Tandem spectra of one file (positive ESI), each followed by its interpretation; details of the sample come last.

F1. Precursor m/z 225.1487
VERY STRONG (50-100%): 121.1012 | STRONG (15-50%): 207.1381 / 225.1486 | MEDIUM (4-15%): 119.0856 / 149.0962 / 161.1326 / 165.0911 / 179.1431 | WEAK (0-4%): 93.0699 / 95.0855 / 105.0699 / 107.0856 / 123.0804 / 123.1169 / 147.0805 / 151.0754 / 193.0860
Main product ions: 207.1381 C13H19O2+, 179.1431 C12H19O+, 165.0911 C10H13O2+, 161.1326 C12H17+, 149.0962 C10H13O+, 121.1012 C9H13+. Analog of 2-Methyl-3-methoxy-4-phenylbutyric acid (COC(Cc1ccccc1)C(C)C(=O)O); mass difference +16.0313, +CH4. So [M+H]+ of C13H20O3. The scaffold is a hypothesis. It comes off at 393 s.

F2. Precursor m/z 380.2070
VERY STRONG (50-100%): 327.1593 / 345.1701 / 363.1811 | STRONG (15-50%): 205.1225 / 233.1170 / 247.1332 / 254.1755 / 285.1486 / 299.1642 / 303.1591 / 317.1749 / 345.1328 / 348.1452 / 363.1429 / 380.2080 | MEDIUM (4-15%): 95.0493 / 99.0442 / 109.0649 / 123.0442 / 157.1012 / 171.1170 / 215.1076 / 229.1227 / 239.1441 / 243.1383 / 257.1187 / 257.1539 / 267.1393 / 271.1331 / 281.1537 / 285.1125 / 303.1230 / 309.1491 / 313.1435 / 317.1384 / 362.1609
The ion is C20H30NO6+. Confidence 1.00. It comes off at 383 s.

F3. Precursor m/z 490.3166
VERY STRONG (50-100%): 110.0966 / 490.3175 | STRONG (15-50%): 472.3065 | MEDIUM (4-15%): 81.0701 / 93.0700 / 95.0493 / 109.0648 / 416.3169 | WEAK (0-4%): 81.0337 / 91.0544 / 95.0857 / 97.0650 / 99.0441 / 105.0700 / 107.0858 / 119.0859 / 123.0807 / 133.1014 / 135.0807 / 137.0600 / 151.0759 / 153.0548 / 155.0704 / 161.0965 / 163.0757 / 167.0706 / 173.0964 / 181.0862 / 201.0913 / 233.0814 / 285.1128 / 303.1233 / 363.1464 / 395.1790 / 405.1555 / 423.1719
Ion formula probably C28H44NO6+. Confidence 0.62. It comes off at 395 s.

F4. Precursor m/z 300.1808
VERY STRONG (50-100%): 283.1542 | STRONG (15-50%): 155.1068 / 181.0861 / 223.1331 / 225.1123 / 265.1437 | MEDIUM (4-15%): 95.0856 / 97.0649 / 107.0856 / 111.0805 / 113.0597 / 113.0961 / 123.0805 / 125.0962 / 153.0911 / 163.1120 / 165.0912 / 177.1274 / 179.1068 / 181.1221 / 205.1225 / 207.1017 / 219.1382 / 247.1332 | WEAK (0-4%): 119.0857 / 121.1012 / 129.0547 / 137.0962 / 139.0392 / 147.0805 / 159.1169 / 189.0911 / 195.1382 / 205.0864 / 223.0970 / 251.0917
Fragments: 283.1542 C15H23O5+, 265.1437 C15H21O4+, 223.1331 C13H19O3+, 155.1068 C9H15O2+. C15H26NO5+; most likely C15H22O5 as [M+NH4]+. No structure assigned. Confidence 0.99. It comes off at 389 s.

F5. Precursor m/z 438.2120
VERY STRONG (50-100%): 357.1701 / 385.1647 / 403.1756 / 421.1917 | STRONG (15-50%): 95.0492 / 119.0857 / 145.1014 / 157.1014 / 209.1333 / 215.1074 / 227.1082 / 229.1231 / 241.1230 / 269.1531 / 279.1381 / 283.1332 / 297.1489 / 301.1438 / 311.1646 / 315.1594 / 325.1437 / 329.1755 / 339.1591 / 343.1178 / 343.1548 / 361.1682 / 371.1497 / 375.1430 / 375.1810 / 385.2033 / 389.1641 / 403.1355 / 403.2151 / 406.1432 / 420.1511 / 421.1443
C22H32NO8+; most likely C22H28O8 as [M+NH4]+. No structure assigned. Confidence 0.95. It comes off at 384 s.

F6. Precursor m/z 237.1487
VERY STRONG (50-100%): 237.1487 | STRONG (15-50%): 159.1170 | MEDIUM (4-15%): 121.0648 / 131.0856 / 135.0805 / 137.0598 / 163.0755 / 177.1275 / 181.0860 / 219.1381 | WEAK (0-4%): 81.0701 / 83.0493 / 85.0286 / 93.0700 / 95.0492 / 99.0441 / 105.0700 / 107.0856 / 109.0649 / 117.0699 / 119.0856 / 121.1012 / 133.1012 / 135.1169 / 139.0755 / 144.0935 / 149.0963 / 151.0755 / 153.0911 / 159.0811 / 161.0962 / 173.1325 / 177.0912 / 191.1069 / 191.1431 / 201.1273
C14H21O3+; most likely C14H20O3 as [M+H]+. No structure assigned. Confidence 0.90. It comes off at 392 s.

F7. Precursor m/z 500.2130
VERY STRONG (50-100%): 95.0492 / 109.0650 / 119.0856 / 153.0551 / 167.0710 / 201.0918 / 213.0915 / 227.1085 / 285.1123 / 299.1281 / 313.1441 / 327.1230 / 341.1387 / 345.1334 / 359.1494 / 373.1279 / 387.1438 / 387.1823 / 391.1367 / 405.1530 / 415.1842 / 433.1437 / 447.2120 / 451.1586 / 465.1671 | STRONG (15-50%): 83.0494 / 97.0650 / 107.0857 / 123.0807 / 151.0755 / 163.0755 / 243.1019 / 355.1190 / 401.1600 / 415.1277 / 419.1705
Fragment formulas: 387.1438 C21H23O7+, 373.1279 C20H21O7+. The ion is C23H34NO11+. Confidence 0.99. It comes off at 380 s.

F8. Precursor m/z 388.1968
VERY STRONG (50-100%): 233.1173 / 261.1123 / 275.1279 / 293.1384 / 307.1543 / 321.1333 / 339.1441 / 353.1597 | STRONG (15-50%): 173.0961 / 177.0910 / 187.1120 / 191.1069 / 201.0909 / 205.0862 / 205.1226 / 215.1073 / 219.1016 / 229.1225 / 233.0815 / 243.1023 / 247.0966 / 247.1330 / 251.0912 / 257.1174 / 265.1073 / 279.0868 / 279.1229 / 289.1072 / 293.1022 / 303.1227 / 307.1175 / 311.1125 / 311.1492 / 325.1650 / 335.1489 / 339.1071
Fragment formulas: 353.1597 C18H25O7+, 321.1333 C17H21O6+. C18H30NO8+; most likely C18H26O8 as [M+NH4]+. No structure assigned. Confidence 0.97. It comes off at 383 s.

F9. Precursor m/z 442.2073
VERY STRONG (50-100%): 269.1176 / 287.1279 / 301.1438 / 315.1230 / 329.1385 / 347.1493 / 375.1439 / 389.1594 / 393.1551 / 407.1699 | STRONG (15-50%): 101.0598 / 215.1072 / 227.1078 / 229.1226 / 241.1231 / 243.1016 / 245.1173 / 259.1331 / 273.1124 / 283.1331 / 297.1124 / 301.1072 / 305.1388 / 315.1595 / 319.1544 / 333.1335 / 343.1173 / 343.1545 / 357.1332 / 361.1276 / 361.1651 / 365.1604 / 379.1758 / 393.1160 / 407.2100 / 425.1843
C21H32NO9+; most likely C21H28O9 as [M+NH4]+. No structure assigned. Confidence 0.98. It comes off at 394 s.

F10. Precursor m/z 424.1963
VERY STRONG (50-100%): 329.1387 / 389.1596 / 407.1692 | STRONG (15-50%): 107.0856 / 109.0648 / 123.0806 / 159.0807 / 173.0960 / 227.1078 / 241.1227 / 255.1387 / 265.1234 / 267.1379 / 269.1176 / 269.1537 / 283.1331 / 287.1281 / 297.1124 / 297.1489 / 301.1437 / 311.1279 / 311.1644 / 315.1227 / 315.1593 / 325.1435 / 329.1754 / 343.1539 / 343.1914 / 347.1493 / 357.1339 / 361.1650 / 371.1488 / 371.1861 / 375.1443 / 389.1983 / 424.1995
Fragments: 389.1596 C21H25O7+, 375.1443 C20H23O7+, 371.1488 C21H23O6+, 361.1650 C20H25O6+, 343.1539 C20H23O5+, 329.1387 C19H21O5+. C21H30NO8+; most likely C21H26O8 as [M+NH4]+. No structure assigned. Confidence 0.94. It comes off at 380 s.

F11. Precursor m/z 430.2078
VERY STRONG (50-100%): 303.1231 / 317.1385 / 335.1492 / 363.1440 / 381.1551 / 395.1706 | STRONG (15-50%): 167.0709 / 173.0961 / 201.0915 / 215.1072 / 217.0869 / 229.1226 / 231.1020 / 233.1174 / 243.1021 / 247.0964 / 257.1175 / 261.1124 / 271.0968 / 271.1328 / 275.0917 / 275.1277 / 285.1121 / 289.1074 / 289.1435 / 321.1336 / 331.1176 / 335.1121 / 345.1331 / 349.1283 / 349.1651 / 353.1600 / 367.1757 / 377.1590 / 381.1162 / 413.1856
C20H32NO9+; most likely C20H28O9 as [M+NH4]+. No structure assigned. Confidence 0.99. It comes off at 389 s.

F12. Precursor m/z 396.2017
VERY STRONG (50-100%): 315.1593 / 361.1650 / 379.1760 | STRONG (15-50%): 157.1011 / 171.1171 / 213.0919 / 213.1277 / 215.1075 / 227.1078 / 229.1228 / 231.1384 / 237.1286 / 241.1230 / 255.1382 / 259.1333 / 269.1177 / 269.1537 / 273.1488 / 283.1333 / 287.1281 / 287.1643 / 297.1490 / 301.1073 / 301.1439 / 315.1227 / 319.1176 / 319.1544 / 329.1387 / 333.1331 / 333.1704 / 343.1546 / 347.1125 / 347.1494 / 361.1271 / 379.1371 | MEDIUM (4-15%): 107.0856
Fragment formulas: 379.1760 C20H27O7+, 361.1650 C20H25O6+. C20H30NO7+; most likely C20H26O7 as [M+NH4]+. No structure assigned. Confidence 0.96. It comes off at 382 s.

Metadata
Source given for the study: Ocean Environmental Samples
Instrument: Q Exactive
Method: Q Exactive
Dataset: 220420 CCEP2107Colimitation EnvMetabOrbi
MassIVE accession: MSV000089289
